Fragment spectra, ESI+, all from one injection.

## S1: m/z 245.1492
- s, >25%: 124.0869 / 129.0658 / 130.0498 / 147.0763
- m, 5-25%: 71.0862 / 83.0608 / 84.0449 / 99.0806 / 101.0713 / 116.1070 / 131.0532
Level 2: C11H20N2O4 | [M+H]+ | CCCCCC(=O)NC(CCC(N)=O)C(=O)O. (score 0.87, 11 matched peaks). RT 2.3 min.
Fragment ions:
- 71.0862 C5H11+
- 83.0608 C4H7N2+
- 84.0449 C4H6NO+
- 99.0806 C6H11O+
- 101.0713 C4H9N2O+
- 116.1070 C6H14NO+
- 129.0658 C5H9N2O2+
- 130.0498 C5H8NO3+
- 147.0763 C5H11N2O3+

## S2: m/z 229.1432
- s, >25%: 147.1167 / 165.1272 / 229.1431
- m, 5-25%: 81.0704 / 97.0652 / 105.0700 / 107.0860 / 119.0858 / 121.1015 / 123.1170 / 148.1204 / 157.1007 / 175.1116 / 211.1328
Level 3: C12H20O4 | [M+H]+ | FA 12:2;O2 or isomer. Only the carbons, unsaturation and extra oxygens of the chain are known. Compound class: fatty acid. RT 3.1 min.
Fragment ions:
- 81.0704 C6H9+
- 97.0652 C6H9O+
- 105.0700 C8H9+
- 107.0860 C8H11+
- 119.0858 C9H11+
- 121.1015 C9H13+
- 123.1170 C9H15+
- 147.1167 C11H15+
- 157.1007 C12H13+
- 165.1272 C11H17O+
- 175.1116 C12H15O+
- 229.1431 precursor

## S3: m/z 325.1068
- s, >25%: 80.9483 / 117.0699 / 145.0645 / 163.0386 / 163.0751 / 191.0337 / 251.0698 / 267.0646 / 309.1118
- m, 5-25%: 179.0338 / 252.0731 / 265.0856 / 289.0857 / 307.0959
The ion is C19H17O5+. RT 3.8 min.
Fragment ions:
- 117.0699 C9H9+
- 145.0645 C10H9O+
- 163.0386 C9H7O3+
- 163.0751 C10H11O2+
- 179.0338 C9H7O4+
- 191.0337 C10H7O4+
- 251.0698 C16H11O3+
- 265.0856 C17H13O3+
- 267.0646 C16H11O4+
- 289.0857 C19H13O3+
- 307.0959 C19H15O4+

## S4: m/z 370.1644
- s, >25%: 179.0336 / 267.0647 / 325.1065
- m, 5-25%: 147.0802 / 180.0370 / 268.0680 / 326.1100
The ion is C21H24NO5+. RT 4.0 min.
Fragment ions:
- 147.0802 C10H11O+
- 179.0336 C9H7O4+
- 267.0647 C16H11O4+
- 325.1065 C19H17O5+

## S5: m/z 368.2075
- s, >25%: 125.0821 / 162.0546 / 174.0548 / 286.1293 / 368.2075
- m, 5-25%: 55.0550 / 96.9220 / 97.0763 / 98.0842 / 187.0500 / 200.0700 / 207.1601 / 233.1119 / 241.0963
[M+H]+ of C20H25N5O2. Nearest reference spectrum 3,4-Dehydro Cilostazol, O=c1ccc2cc(OCCCCc3nnnn3C3CCCCC3)ccc2[nH]1; the fit is partial, so an isomer is as likely. Class: Organoheterocyclic compounds / Quinolines and derivatives. RT 4.1 min.
Fragment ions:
- 55.0550 C4H7+
- 97.0763 C5H9N2+
- 125.0821 C5H9N4+
- 162.0546 C9H8NO2+
- 174.0548 C10H8NO2+
- 187.0500 C10H7N2O2+
- 200.0700 C12H10NO2+
- 207.1601 C11H19N4+
- 241.0963 C14H13N2O2+
- 286.1293 C14H16N5O2+
- 368.2075 precursor

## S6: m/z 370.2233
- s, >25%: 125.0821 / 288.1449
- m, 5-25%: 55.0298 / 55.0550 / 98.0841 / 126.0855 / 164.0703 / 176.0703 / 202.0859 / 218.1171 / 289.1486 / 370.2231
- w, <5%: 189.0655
[M+H]+, C20H27N5O2, O=C1CCc2cc(OCCCCc3nnnn3C3CCCCC3)ccc2N1, Cilostazol [level 2]. RT 4.2 min.
Fragment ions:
- 55.0298 C2H3N2+
- 55.0550 C4H7+
- 125.0821 C5H9N4+
- 164.0703 C9H10NO2+
- 176.0703 C10H10NO2+
- 189.0655 C10H9N2O2+
- 202.0859 C12H12NO2+
- 218.1171 C13H16NO2+
- 288.1449 C14H18N5O2+
- 370.2231 precursor

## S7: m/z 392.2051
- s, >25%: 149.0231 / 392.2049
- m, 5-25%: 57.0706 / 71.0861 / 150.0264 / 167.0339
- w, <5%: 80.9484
Cilostazol, O=C1CCc2cc(OCCCCc3nnnn3C3CCCCC3)ccc2N1; C20H27N5O2, [M+Na]+. No standard was run. This ion alone may not settle the call. RT 4.2 min.
Fragment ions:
- 57.0706 C4H9+
- 71.0861 C5H11+
- 392.2049 precursor

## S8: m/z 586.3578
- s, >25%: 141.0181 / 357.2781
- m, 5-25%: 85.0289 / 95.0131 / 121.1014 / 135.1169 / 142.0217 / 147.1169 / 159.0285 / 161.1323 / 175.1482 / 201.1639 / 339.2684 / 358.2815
Ion C30H52NO10+, likely [M+NH4]+ of C30H48O10; structure open. RT 4.3 min.
Fragment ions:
- 85.0289 C4H5O2+
- 95.0131 C5H3O2+
- 121.1014 C9H13+
- 135.1169 C10H15+
- 141.0181 C6H5O4+
- 147.1169 C11H15+
- 159.0285 C6H7O5+
- 161.1323 C12H17+
- 175.1482 C13H19+
- 201.1639 C15H21+
- 357.2781 C24H37O2+
Possible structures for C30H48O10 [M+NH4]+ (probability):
- hyodeoxycholate 6-O-(beta-glucuronate), CC(CCC(=O)O)C1CCC2C3CC(OC4OC(C(=O)O)C(O)C(O)C4O)C4CC(O)CCC4(C)C3CCC12C 10%
- CC(CCC(=O)O)C1CCC2C3C(O)CC4CC(OC5OC(C(=O)O)C(O)C(O)C5O)CCC4(C)C3CCC12C 10%
- chenodeoxycholoyl-24-O-(beta-glucuronate), CC(CCC(=O)OC1OC(C(=O)O)C(O)C(O)C1O)C1CCC2C3C(O)CC4CC(O)CCC4(C)C3CCC12C 5%
- deoxycholic acid 3-glucuronide, CC(CCC(=O)O)C1CCC2C3CCC4CC(OC5OC(C(=O)O)C(O)C(O)C5O)CCC4(C)C3CC(O)C12C 4%
- none of these 71%

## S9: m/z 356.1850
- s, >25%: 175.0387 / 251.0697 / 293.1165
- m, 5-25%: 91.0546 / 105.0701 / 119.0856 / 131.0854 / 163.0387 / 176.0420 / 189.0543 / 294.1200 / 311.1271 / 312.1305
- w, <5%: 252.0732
Ion C21H26NO4+, likely [M+NH4]+ of C21H22O4; structure open. RT 4.3 min.
Fragment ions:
- 91.0546 C7H7+
- 105.0701 C8H9+
- 119.0856 C9H11+
- 131.0854 C10H11+
- 163.0387 C9H7O3+
- 175.0387 C10H7O3+
- 189.0543 C11H9O3+
- 293.1165 C19H17O3+
- 311.1271 C19H19O4+

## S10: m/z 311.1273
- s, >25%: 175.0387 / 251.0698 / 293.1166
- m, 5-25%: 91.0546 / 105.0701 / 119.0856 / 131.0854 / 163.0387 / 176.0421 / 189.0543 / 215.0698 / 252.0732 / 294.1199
The ion is C19H19O4+. Class: Coumarins and derivatives. May be an in-source fragment of S9. RT 4.3 min.
Fragment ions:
- 91.0546 C7H7+
- 105.0701 C8H9+
- 119.0856 C9H11+
- 131.0854 C10H11+
- 163.0387 C9H7O3+
- 175.0387 C10H7O3+
- 189.0543 C11H9O3+
- 215.0698 C13H11O3+
- 251.0698 C16H11O3+
- 293.1166 C19H17O3+

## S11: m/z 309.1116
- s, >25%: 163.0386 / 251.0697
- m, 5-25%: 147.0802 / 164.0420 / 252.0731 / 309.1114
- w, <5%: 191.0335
The ion is C19H17O4+. Class: Coumarins and derivatives. RT 4.5 min.
Fragment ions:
- 147.0802 C10H11O+
- 163.0386 C9H7O3+
- 191.0335 C10H7O4+
- 251.0697 C16H11O3+
- 309.1114 precursor

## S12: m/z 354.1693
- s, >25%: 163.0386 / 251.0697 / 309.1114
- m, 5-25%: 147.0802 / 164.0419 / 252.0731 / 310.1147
Best ion formula, uncertain: C21H24NO4+. RT 4.5 min.
Fragment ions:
- 147.0802 C10H11O+
- 163.0386 C9H7O3+
- 251.0697 C16H11O3+
- 309.1114 C19H17O4+

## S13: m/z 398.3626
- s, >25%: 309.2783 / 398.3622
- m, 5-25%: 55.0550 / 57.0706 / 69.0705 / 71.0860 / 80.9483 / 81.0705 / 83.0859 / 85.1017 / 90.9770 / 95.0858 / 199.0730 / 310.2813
The ion is C24H48NO3+. RT 6.0 min.
Fragment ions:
- 55.0550 C4H7+
- 57.0706 C4H9+
- 69.0705 C5H9+
- 71.0860 C5H11+
- 81.0705 C6H9+
- 83.0859 C6H11+
- 85.1017 C6H13+
- 95.0858 C7H11+
- 309.2783 C20H37O2+
- 398.3622 precursor
Possible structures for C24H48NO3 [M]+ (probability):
- CCCCCCCCC=CCCCCCCCC(=O)OCC[N+](C)(C)CCO 46%
- none of these 54%

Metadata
Organism: Homo sapiens
Instrument: Q Exactive
Material: blood plasma
Project: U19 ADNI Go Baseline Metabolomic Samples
Tags: plasma
